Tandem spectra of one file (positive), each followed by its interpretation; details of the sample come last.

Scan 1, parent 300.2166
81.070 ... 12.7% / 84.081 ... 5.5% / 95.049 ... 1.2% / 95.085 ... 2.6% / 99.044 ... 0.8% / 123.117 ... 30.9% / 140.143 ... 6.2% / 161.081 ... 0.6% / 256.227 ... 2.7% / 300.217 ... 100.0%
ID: Ion C16H30NO4+, likely [M+H]+ of C16H29NO4; structure open. Confidence 0.90. Eluted at 3.2 min.
Structure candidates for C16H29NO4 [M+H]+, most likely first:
CC1(C)CC(OC(=O)CCCCCC(=O)O)CC(C)(C)N1 (in silico) 0.13
CCC(CC)(C(=O)O)C(=O)OC1CC(C)(C)NC(C)(C)C1 0.06
CCCCC(C(=O)O)C(=O)OC1CC(C)(C)NC(C)(C)C1 0.04
not listed 0.77
Peak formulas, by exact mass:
300.217: C16H30NO4+ (precursor)
256.227: C15H30NO2+ loss of CO2
140.143: C9H18N+
123.117: C9H15+
95.085: C7H11+
95.049: C6H7O+
84.081: C5H10N+
81.070: C6H9+

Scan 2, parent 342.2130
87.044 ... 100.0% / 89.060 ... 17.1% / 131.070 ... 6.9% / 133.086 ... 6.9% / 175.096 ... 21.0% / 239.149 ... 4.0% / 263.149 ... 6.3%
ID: Ion C14H32NO8+, likely [M+NH4]+ of C14H28O8; structure open. Confidence 0.98. Eluted at 2.5 min.
Structure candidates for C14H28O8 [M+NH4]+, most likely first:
formylmethyl hexaethylene glycol, O=CCOCCOCCOCCOCCOCCOCCO 0.20
O=C(O)CCCOCCOCCOCCOCCOCCO (in silico) 0.04
1,4,7,10,13,16-hexaoxacycloicosane-18,19-diol, OC1COCCOCCOCCOCCOCCOCC1O 0.04
not listed 0.72
Peak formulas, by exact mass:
263.149: C12H23O6+ loss of C2H9NO2
175.096: C8H15O4+
133.086: C6H13O3+
131.070: C6H11O3+
89.060: C4H9O2+
87.044: C4H7O2+

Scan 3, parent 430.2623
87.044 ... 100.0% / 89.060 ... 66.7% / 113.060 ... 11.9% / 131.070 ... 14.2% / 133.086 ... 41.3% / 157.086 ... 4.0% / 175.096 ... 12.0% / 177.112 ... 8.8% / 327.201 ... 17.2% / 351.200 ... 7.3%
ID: Ion C18H40NO10+, likely [M+NH4]+ of C18H36O10; structure open. Likely class: Organooxygen compounds. Confidence 0.98. Eluted at 2.8 min.
Structure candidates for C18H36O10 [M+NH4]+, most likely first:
COC(=O)CCOCCOCCOCCOCCOCCOCCOCCO 0.10
O=C(O)CCCOCCOCCOCCOCCOCCOCCOCCO (in silico) 0.06
CC(=O)C(O)COCCOCCOCCOCCOCCOCCOCCO (in silico) 0.03
not listed 0.81
Peak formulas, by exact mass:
351.200: C16H31O8+ loss of C2H9NO2
327.201: C14H31O8+
177.112: C8H17O4+
175.096: C8H15O4+
157.086: C8H13O3+
133.086: C6H13O3+
131.070: C6H11O3+
113.060: C6H9O2+
89.060: C4H9O2+
87.044: C4H7O2+

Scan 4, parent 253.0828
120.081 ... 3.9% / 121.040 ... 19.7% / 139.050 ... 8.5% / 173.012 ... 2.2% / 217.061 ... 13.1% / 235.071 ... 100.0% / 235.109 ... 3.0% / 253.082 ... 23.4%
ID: Ion C11H13N2O5+, likely [M+H]+ of C11H12N2O5; structure open. Likely class: Pyridines and derivatives. Confidence 0.93. Eluted at 0.5 min.
Structure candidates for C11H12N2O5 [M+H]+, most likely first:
O=C(O)CCCC(=O)Nc1ncccc1C(=O)O (in silico) 0.15
not listed 0.85
Peak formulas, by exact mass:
253.082: C11H13N2O5+ (precursor)
235.071: C11H11N2O4+ loss of H2O
217.061: C11H9N2O3+ loss of 2 H2O
139.050: C6H7N2O2+
121.040: C6H5N2O+

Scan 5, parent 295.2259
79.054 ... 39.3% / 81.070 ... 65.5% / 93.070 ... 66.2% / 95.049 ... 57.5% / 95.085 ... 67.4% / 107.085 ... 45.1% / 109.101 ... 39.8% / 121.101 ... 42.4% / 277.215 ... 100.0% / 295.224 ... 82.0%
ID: C18H30O3, [M+H]+: FA 18:3;O or an isomer (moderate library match). Only the carbons, unsaturation and extra oxygens of the chain are known. Compound class: fatty acid. Eluted at 5.5 min.
Peak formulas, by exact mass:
295.224: C18H31O3+ (precursor)
277.215: C18H29O2+ loss of H2O
121.101: C9H13+
109.101: C8H13+
107.085: C8H11+
95.085: C7H11+
95.049: C6H7O+
93.070: C7H9+
81.070: C6H9+
79.054: C6H7+

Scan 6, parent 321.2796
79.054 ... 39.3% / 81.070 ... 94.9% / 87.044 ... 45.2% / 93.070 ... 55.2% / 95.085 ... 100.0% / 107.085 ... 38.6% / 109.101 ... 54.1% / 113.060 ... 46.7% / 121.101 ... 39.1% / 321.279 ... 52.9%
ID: Composition C21H37O2+; not identified further. Confidence 1.00. Eluted at 6.8 min.
Peak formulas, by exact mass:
321.279: C21H37O2+ (precursor)
121.101: C9H13+
113.060: C6H9O2+
109.101: C8H13+
107.085: C8H11+
95.085: C7H11+
93.070: C7H9+
87.044: C4H7O2+
81.070: C6H9+
79.054: C6H7+

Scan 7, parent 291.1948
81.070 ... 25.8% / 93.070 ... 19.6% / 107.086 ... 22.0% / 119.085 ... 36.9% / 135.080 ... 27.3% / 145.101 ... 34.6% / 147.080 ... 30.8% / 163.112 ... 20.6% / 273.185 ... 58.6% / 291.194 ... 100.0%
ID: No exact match. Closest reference: FA 18:4+1O, CCC=CCC1C(=O)C=CC1CCCCCCCC(=O)O ([M+H-H2O]+ 275.2006), shifted by +15.9949 (+O). That gives C18H27O3+. The formula is firmer than the structure. Eluted at 4.6 min.
Peak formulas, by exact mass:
291.194: C18H27O3+ (precursor)
273.185: C18H25O2+ loss of H2O
163.112: C11H15O+
147.080: C10H11O+
145.101: C11H13+
135.080: C9H11O+
119.085: C9H11+
107.086: C8H11+
93.070: C7H9+
81.070: C6H9+

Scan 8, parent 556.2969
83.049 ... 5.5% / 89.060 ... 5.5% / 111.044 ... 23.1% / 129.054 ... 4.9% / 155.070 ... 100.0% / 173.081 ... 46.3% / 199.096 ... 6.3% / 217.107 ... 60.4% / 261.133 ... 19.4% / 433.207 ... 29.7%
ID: Ion C24H46NO13+, likely [M+NH4]+ of C24H42O13; structure open. Likely class: Carboxylic acids and derivatives. Confidence 0.96. Eluted at 3.6 min.
Structure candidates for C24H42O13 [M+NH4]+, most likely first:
O=C(CCCCC(=O)OCCOCCOC(=O)CCCCC(=O)OCCOCCO)OCCOCCO (in silico) 0.18
not listed 0.82
Peak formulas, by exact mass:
261.133: C12H21O6+
217.107: C10H17O5+
199.096: C10H15O4+
173.081: C8H13O4+
155.070: C8H11O3+
129.054: C6H9O3+
111.044: C6H7O2+
89.060: C4H9O2+
83.049: C5H7O+

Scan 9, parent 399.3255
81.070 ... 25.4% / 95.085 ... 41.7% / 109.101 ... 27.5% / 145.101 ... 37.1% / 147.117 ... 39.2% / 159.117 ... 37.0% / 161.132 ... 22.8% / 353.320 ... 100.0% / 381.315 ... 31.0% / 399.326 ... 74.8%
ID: Composition C27H43O2+; not identified further. Confidence 1.00. Eluted at 7.9 min.
Peak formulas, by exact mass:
399.326: C27H43O2+ (precursor)
381.315: C27H41O+ loss of H2O
353.320: C26H41+ loss of CH2O2
161.132: C12H17+
159.117: C12H15+
147.117: C11H15+
145.101: C11H13+
109.101: C8H13+
95.085: C7H11+
81.070: C6H9+

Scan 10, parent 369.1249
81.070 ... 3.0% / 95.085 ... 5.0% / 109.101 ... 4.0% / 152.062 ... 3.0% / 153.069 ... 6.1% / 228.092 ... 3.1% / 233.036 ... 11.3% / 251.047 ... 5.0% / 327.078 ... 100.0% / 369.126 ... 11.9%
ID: Ion C21H22O4P+, likely [M+H]+ of C21H21O4P; structure open. Likely class: Organic phosphoric acids and derivatives. Confidence 0.95. Eluted at 6.6 min.
Structure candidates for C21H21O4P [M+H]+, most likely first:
diphenyl (4-propan-2-ylphenyl) phosphate, CC(C)c1ccc(OP(=O)(Oc2ccccc2)Oc2ccccc2)cc1 0.11
2-Isopropylphenyl diphenyl phosphate, CC(C)c1ccccc1OP(=O)(Oc1ccccc1)Oc1ccccc1 0.06
not listed 0.83
Peak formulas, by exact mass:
369.126: C21H22O4P+ (precursor)
327.078: C18H16O4P+ loss of C3H6
251.047: C12H12O4P+
233.036: C12H10O3P+
153.069: C12H9+
109.101: C8H13+
95.085: C7H11+

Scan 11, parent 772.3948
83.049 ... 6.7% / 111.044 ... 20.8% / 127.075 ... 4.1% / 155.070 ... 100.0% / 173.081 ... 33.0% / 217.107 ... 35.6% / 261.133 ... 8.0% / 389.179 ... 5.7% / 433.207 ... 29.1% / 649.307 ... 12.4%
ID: Ion C34H62NO18+, likely [M+NH4]+ of C34H58O18; structure open. Confidence 0.91. Eluted at 4.2 min.
Peak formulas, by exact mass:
433.207: C20H33O10+
389.179: C18H29O9+
261.133: C12H21O6+
217.107: C10H17O5+
173.081: C8H13O4+
155.070: C8H11O3+
127.075: C7H11O2+
111.044: C6H7O2+
83.049: C5H7O+

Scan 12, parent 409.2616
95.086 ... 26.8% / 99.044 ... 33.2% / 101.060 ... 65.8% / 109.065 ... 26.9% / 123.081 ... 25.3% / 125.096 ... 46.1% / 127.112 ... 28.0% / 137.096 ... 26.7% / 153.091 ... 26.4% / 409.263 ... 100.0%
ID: Best formula C20H40O6S as [M+H]+; not identified further. Eluted at 4.4 min.
Peak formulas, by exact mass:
409.263: C20H41O6S+ (precursor)
153.091: C9H13O2+
137.096: C9H13O+
127.112: C8H15O+
125.096: C8H13O+
123.081: C8H11O+
109.065: C7H9O+
101.060: C5H9O2+
99.044: C5H7O2+
95.086: C7H11+

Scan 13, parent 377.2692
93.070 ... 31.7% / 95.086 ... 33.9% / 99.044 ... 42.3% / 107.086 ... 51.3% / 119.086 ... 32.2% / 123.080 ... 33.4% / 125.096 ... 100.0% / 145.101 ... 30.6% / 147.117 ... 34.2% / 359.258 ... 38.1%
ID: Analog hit: 6-Oxocativic acid | CC1=CC(=O)C2C(C)(C)CCCC2(C)C1CCC(C)CC(=O)O | [M+H]+ | delta +56.0262 | +C3H4O. Likely C23H36O4, observed as [M+H]+. The formula is firmer than the structure. Eluted at 4.0 min.
Peak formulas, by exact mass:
147.117: C11H15+
145.101: C11H13+
125.096: C8H13O+
123.080: C8H11O+
119.086: C9H11+
107.086: C8H11+
99.044: C5H7O2+
95.086: C7H11+
93.070: C7H9+

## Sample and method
Study organism: Homo sapiens
Instrument: Q Exactive
Preparation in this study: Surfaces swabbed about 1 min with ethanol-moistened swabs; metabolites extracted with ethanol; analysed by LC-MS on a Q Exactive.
Setting: house
Material: surface swab
Extract: ethanol
Title: Homechem LCMS data
Tags: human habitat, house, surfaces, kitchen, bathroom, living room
